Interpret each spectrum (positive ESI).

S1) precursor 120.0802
55.934|44, 56.942|2, 56.964|4, 65.038|21 (C5H5+ (C3H5N lost)), 69.982|9, 71.951|5, 72.936|11, 77.038|9 (C6H5+ (C2H5N lost)), 87.955|3, 87.993|17
90.947|6, 91.053|18 (C7H7+ (CH3N lost)), 92.049|21 (C6H6N+ (C2H4 lost)), 92.056|3, 93.069|13 (C7H9+ (HCN lost)), 95.048|24, 101.949|7, 103.053|100 (C8H7+ (NH3 lost)), 104.963|2, 105.044|8
106.003|23, 120.080|86 (precursor)
Which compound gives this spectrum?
Composition C8H10N+; not identified further. It comes off at 345 s.

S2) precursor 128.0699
55.054|25 (C4H7+ (C2H3NO2 lost)), 56.049|23 (C3H6N+ (C3H4O2 lost)), 56.964|12, 57.069|5 (C4H9+ (C2HNO2 lost)), 57.934|6, 58.942|4, 67.054|4 (C5H7+ (CH3NO2 lost)), 70.065|6 (C4H8N+ (C2H2O2 lost)), 72.080|8 (C4H10N+ (C2O2 lost)), 82.064|5 (C5H8N+ (CH2O2 lost))
84.044|40 (C4H6NO+ (C2H4O lost)), 84.080|100 (C5H10N+ (CO2 lost)), 88.111|3, 95.048|3, 102.090|4, 103.053|6, 104.948|2, 111.984|4, 115.053|3, 116.971|11
117.979|4
Best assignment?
Composition C6H10NO2+; not identified further. It comes off at 346 s.

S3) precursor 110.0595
53.038|4 (C4H5+ (C2H3NO lost)), 54.034|6 (C3H4N+ (C3H4O lost)), 55.017|4 (C3H3O+ (C3H5N lost)), 55.054|11 (C4H7+ (C2HNO lost)), 56.049|4 (C3H6N+ (C3H2O lost)), 59.930|15, 59.940|4, 65.038|25 (C5H5+ (CH3NO lost)), 67.041|23, 67.054|10 (C5H7+ (HNCO lost))
68.981|4, 80.049|6 (C5H6N+ (CH2O lost)), 81.033|4 (C5H5O+ (CH3N lost)), 82.041|5, 82.064|40 (C5H8N+ (CO lost)), 82.073|5, 83.060|6, 86.992|5, 92.049|16 (C6H6N+ (H2O lost)), 96.044|8 (C5H6NO+ (CH2 lost))
105.002|12, 110.059|100 (precursor)
Best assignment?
Composition C6H8NO+; not identified further. It comes off at 346 s.

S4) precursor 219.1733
55.054|17 (C4H7+ (C11H16O lost)), 56.964|13, 68.982|8, 79.053|8 (C6H7+ (C9H16O lost)), 81.069|8 (C6H9+ (C9H14O lost)), 83.048|5 (C5H7O+ (C10H16 lost)), 84.959|9, 86.992|16, 93.069|8 (C7H9+ (C8H14O lost)), 95.048|19 (C6H7O+ (C9H16 lost))
105.002|28, 105.044|7, 107.084|6 (C8H11+ (C7H12O lost)), 119.085|9 (C9H11+ (C6H12O lost)), 121.100|12 (C9H13+ (C6H10O lost)), 123.013|5, 133.100|7 (C10H13+ (C5H10O lost)), 174.999|5, 187.044|8, 203.142|50 (C14H19O+ (CH4 lost))
205.055|15, 219.173|100 (precursor)
Which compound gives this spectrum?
Composition C15H23O+; not identified further. It comes off at 346 s.

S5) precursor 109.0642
53.038|6 (C4H5+ (C3H4O lost)), 55.017|38 (C3H3O+ (C4H6 lost)), 55.054|100 (C4H7+ (C3H2O lost)), 56.049|7, 56.964|52, 60.957|20, 60.986|10, 64.954|11, 65.038|36 (C5H5+ (C2H4O lost)), 67.054|11 (C5H7+ (C2H2O lost))
68.049|7, 69.033|7 (C4H5O+ (C3H4 lost)), 78.996|11, 81.069|7 (C6H9+ (CO lost)), 82.052|22, 83.048|25 (C5H7O+ (C2H2 lost)), 83.060|20, 83.085|6, 91.054|9 (C7H7+ (H2O lost)), 93.069|16
95.049|9 (C6H7O+ (CH2 lost)), 97.007|35
What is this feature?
Composition C7H9O+; not identified further. It comes off at 347 s.

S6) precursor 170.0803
50.028|3, 55.054|3, 55.934|10, 58.052|3, 65.038|7 (C5H5+ (C3H7NO3 lost)), 70.064|6 (C4H8N+ (C4H4O3 lost)), 92.049|50 (C6H6N+ (C2H6O3 lost)), 93.056|100 (C6H7N+•), 94.107|3, 96.044|3
96.080|3, 99.910|3, 101.949|17, 119.959|7, 124.075|4 (C7H10NO+ (CH2O2 lost)), 132.964|3, 155.084|4, 163.878|3
What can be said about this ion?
Composition C8H12NO3+; not identified further. It comes off at 348 s.
Candidates for C8H11NO3 [M+H]+, with the chance of each: pyridoxine, Cc1ncc(CO)c(CO)c1O: 11%; 2-hydroxy-1-[1-(2-hydroxyethyl)pyrrol-2-yl]ethanone, O=C(CO)c1cccn1CCO: 6%; 7-(hydroxymethyl)-2,3-dihydro-1H-pyrrolizine-1,2-diol, OCc1ccn2c1C(O)C(O)C2: 4%; something else: 79%

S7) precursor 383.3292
57.070|10 (C4H9+), 81.069|36 (C6H9+), 95.085|14 (C7H11+), 107.048|4 (C7H7O+), 109.100|5 (C8H13+), 135.002|5, 157.100|6 (C12H13+), 383.329|100 (precursor)
Best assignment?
Composition C27H43O+; not identified further. Likely class: Steroids and steroid derivatives. It comes off at 351 s.

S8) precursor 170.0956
55.934|6, 56.964|8, 65.038|4 (C5H5+ (C7H7N lost)), 84.055|3, 87.955|3, 92.049|42 (C6H6N+ (C6H6 lost)), 93.056|78 (C6H7N+•), 101.949|9, 110.059|3, 119.960|2
124.075|3, 138.950|2, 152.060|3, 153.068|4 (C12H9+ (NH3 lost)), 168.184|2, 170.095|100 (precursor)
Annotation?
Composition C12H12N+; not identified further. Likely class: Benzene and substituted derivatives. It comes off at 352 s.

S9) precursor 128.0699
54.033|2, 55.041|3, 55.054|14 (C4H7+ (C2H3NO2 lost)), 56.942|5, 57.044|3, 67.041|4, 68.049|3, 70.064|100 (C4H8N+ (C2H2O2 lost)), 72.936|2, 80.049|3
82.064|38 (C5H8N+ (CH2O2 lost)), 83.072|5, 86.059|2, 86.992|2, 100.075|72 (C5H10NO+ (CO lost)), 105.002|2, 110.059|4, 113.963|2, 128.070|24 (precursor)
What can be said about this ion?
Composition C6H10NO2+; not identified further. It comes off at 357 s.

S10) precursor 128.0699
55.054|22 (C4H7+ (C2H3NO2 lost)), 56.049|21 (C3H6N+ (C3H4O2 lost)), 56.964|9, 57.069|4 (C4H9+ (C2HNO2 lost)), 57.934|6, 58.942|5, 67.054|4, 70.064|5 (C4H8N+ (C2H2O2 lost)), 70.980|2, 72.080|7 (C4H10N+ (C2O2 lost))
82.064|5 (C5H8N+ (CH2O2 lost)), 84.044|35 (C4H6NO+ (C2H4O lost)), 84.080|100 (C5H10N+ (CO2 lost)), 88.111|2, 88.951|3, 95.048|3, 102.091|3, 103.053|6, 106.963|2, 115.053|3
116.971|10, 117.979|4
What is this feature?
Composition C6H10NO2+; not identified further. It comes off at 357 s.

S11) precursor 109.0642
53.038|64 (C4H5+ (C3H4O lost)), 55.018|9 (C3H3O+ (C4H6 lost)), 55.054|31 (C4H7+ (C3H2O lost)), 56.964|8, 58.932|8, 62.989|9, 65.038|33 (C5H5+ (C2H4O lost)), 66.046|14, 67.054|100 (C5H7+ (C2H2O lost)), 69.069|7
72.936|19, 77.038|7 (C6H5+ (CH4O lost)), 79.054|85 (C6H7+ (CH2O lost)), 80.049|20, 81.033|21 (C5H5O+ (C2H4 lost)), 81.069|100 (C6H9+ (CO lost)), 91.053|18 (C7H7+ (H2O lost)), 94.040|52 (C6H6O+•), 95.015|23, 95.048|31 (C6H7O+ (CH2 lost))
105.044|9, 109.064|71 (precursor)
Best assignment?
C7H9O+; most likely C7H8O as [M+H]+. No structure assigned. It comes off at 359 s.

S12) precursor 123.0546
53.038|9 (C4H5+ (C2H2N2O lost)), 55.054|4, 56.942|2, 58.932|3, 58.997|3, 67.054|11, 70.997|3, 72.936|16, 77.008|4, 78.033|6 (C5H4N+ (CH3NO lost))
79.053|5, 80.049|81 (C5H6N+ (HNCO lost)), 81.069|7, 90.947|6, 91.023|3, 95.048|10, 95.085|4, 96.044|24 (C5H6NO+ (HCN lost)), 105.002|2, 105.044|3 (C6H5N2+ (H2O lost))
106.028|3 (C6H4NO+ (NH3 lost)), 123.054|100 (precursor)
What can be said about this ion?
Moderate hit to Nicotinamide, NC(=O)c1cccnc1; C6H6N2O as [M+H]+. The formula is firmer than the structure. Could also be Isonicotinamide (NC(=O)c1ccncc1). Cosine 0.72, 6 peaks. It comes off at 359 s.

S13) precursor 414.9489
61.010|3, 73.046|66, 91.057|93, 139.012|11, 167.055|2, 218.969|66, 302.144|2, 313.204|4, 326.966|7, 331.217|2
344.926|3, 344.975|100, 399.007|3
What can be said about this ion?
Unknown. It comes off at 361 s.

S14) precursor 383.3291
57.069|11 (C4H9+), 60.038|4, 66.889|4, 71.085|7 (C5H11+), 81.069|32 (C6H9+), 93.069|5 (C7H9+), 95.085|10 (C7H11+), 97.101|5 (C7H13+), 107.049|7 (C7H7O+), 107.966|6
121.908|4, 135.116|5 (C10H15+), 157.099|5, 175.111|6 (C12H15O+), 218.969|9, 219.090|5, 327.076|5, 378.174|4, 383.329|100 (precursor)
What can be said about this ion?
Composition C27H43O+; not identified further. It comes off at 362 s.
Candidates for C27H42O [M+H]+, with the chance of each: 3,5-cholestadien-7-one, CC(C)CCCC(C)C1CCC2C3C(=O)C=C4C=CCCC4(C)C3CCC12C: 19%; CC(C)CCCC(C)C1CCC2C3C(C=O)=C4C=CCCC4(C)C3CCC12C: 9%; CC(C)CCCC(C)C1CCC2C3CC=C4C(=O)C=CCC4(C)C3CCC12C: 5%; CC(C)CCCC(C)C1CCC2C3=CC=C4C=C(O)CCC4(C)C3CCC21C: 4%; something else: 63%

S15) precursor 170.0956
55.934|7, 56.964|2, 58.052|3, 65.038|7 (C5H5+ (C7H7N lost)), 70.065|3, 84.055|2, 92.049|44 (C6H6N+ (C6H6 lost)), 93.056|77 (C6H7N+•), 96.043|2, 101.949|12
110.059|3, 119.960|7, 124.075|3, 152.060|3, 153.069|5 (C12H9+ (NH3 lost)), 170.095|100 (precursor)
Which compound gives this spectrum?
Composition C12H12N+; not identified further. Likely class: Benzene and substituted derivatives. It comes off at 363 s.

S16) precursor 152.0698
65.038|10 (C5H5+ (C3H5NO2 lost)), 69.982|3, 71.951|3, 82.064|3, 87.955|3, 87.993|6, 92.049|8 (C6H6N+ (C2H4O2 lost)), 93.033|7 (C6H5O+ (C2H5NO lost)), 93.056|2, 101.949|16
106.003|6, 106.064|2, 107.048|2, 110.059|100 (C6H8NO+ (C2H2O lost)), 111.043|11 (C6H7O2+ (C2H3N lost)), 119.960|7, 120.019|4, 124.075|2, 134.059|5 (C8H8NO+ (H2O lost)), 137.970|3
152.070|26 (precursor)
Identity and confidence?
C8H10NO2+; most likely C8H9NO2 as [M+H]+. No structure assigned. It comes off at 367 s.
Candidates for C8H9NO2 [M+H]+, with the chance of each: Acetaminophen, CC(=O)Nc1ccc(O)cc1: 35%; something else: 65%

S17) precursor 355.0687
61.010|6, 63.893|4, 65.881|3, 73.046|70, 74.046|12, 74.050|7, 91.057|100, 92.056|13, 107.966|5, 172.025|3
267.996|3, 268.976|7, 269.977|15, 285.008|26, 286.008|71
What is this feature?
Unknown. It comes off at 368 s.

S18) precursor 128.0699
51.940|2, 53.038|3, 54.033|2, 55.054|14 (C4H7+ (C2H3NO2 lost)), 56.942|2, 57.044|3, 67.041|4, 68.049|4, 70.064|100 (C4H8N+ (C2H2O2 lost)), 72.936|2
80.049|3, 82.064|37 (C5H8N+ (CH2O2 lost)), 83.072|5, 100.075|78 (C5H10NO+ (CO lost)), 105.002|2, 110.059|3, 128.070|26 (precursor)
Best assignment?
Composition C6H10NO2+; not identified further. It comes off at 369 s.

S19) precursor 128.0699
54.033|3, 55.054|23 (C4H7+ (C2H3NO2 lost)), 56.049|24 (C3H6N+ (C3H4O2 lost)), 56.964|8, 57.033|4 (C3H5O+ (C3H5NO lost)), 57.069|6 (C4H9+ (C2HNO2 lost)), 57.934|5, 58.942|4, 67.054|5 (C5H7+ (CH3NO2 lost)), 70.065|3
72.080|9 (C4H10N+ (C2O2 lost)), 75.945|3, 82.064|3, 84.044|61 (C4H6NO+ (C2H4O lost)), 84.080|100 (C5H10N+ (CO2 lost)), 88.075|2, 102.090|5, 103.053|7, 111.984|4, 115.053|4
116.971|8, 117.979|2
What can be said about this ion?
Composition C6H10NO2+; not identified further. It comes off at 369 s.

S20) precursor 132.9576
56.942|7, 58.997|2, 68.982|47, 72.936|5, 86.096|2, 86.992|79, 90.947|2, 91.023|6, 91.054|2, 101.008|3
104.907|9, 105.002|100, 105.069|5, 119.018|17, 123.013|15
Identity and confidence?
No confident match or formula. It comes off at 369 s.

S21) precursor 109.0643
53.038|58 (C4H5+ (C3H4O lost)), 55.017|12 (C3H3O+ (C4H6 lost)), 55.054|28 (C4H7+ (C3H2O lost)), 58.932|8, 62.989|9, 65.038|24 (C5H5+ (C2H4O lost)), 66.046|10, 67.054|100 (C5H7+ (C2H2O lost)), 69.069|6, 72.936|12
77.038|5 (C6H5+ (CH4O lost)), 79.020|8, 79.054|64 (C6H7+ (CH2O lost)), 80.049|7, 81.033|19 (C5H5O+ (C2H4 lost)), 81.069|68 (C6H9+ (CO lost)), 91.053|14 (C7H7+ (H2O lost)), 94.041|54 (C6H6O+•), 95.015|23, 95.048|28 (C6H7O+ (CH2 lost))
105.044|12, 109.064|64 (precursor)
Best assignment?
Composition C7H9O+; not identified further. It comes off at 370 s.

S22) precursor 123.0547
53.038|8 (C4H5+ (C2H2N2O lost)), 55.054|4, 58.932|3, 58.997|3, 67.054|12, 72.936|16, 77.008|5, 78.033|2 (C5H4N+ (CH3NO lost)), 79.053|5, 80.049|82 (C5H6N+ (HNCO lost))
81.069|8, 90.947|6, 91.023|3, 95.048|9, 95.085|5, 96.044|25 (C5H6NO+ (HCN lost)), 105.002|3, 105.044|2 (C6H5N2+ (H2O lost)), 106.028|3 (C6H4NO+ (NH3 lost)), 108.958|2
109.033|2, 123.054|100 (precursor)
Annotation?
Level 3: C6H6N2O | [M+H]+ | Nicotinamide or isomer | NC(=O)c1cccnc1 Alternative with the same formula: Isonicotinamide (NC(=O)c1ccncc1). Belongs to Pyridines and derivatives. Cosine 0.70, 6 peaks. It comes off at 371 s.

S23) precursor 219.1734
56.964|34, 67.054|6 (C5H7+ (C10H16O lost)), 81.069|9 (C6H9+ (C9H14O lost)), 84.959|12, 93.069|9 (C7H9+ (C8H14O lost)), 95.048|18 (C6H7O+ (C9H16 lost)), 103.006|6, 107.085|7 (C8H11+ (C7H12O lost)), 115.006|8, 119.085|6 (C9H11+ (C6H12O lost))
121.100|17 (C9H13+ (C6H10O lost)), 127.006|6, 133.016|8, 133.100|7 (C10H13+ (C5H10O lost)), 145.016|10, 147.032|6, 161.131|5 (C12H17+ (C3H6O lost)), 175.001|7, 191.058|23, 203.142|45 (C14H19O+ (CH4 lost))
209.069|8, 219.173|100 (precursor)
Identity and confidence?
Composition C15H23O+; not identified further. It comes off at 371 s.
Candidates for C15H24O2 [M+H-H2O]+, with the chance of each: 3,5-Di-tert-butyl-4-hydroxybenzyl alcohol, CC(C)(C)c1cc(CO)cc(C(C)(C)C)c1O: 15%; something else: 85%

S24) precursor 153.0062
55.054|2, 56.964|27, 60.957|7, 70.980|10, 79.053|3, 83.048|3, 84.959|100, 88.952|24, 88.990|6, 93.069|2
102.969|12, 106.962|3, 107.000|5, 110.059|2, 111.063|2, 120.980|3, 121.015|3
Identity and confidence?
No confident match or formula. It comes off at 371 s.

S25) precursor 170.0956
55.934|4, 56.964|3, 65.038|5 (C5H5+ (C7H7N lost)), 72.044|2, 92.049|45 (C6H6N+ (C6H6 lost)), 93.057|81 (C6H7N+•), 96.080|2, 101.949|13, 115.053|14 (C9H7+ (C3H5N lost)), 119.960|4
120.124|2, 124.075|3, 142.065|4 (C10H8N+ (C2H4 lost)), 142.124|2, 153.069|8 (C12H9+ (NH3 lost)), 170.096|100 (precursor)
Which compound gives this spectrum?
Composition C12H12N+; not identified further. Likely class: Benzene and substituted derivatives. It comes off at 375 s.

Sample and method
Organism: Homo sapiens
MS platform: Orbitrap Fusion Lumos
Preparation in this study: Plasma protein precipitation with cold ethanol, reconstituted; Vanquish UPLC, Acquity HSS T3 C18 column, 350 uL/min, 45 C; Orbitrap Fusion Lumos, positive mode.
Extract: cold ethanol protein precipitation
Material: plasma (NIST SRM 1950)
Method: C18 HSS T3, positive mode
Title: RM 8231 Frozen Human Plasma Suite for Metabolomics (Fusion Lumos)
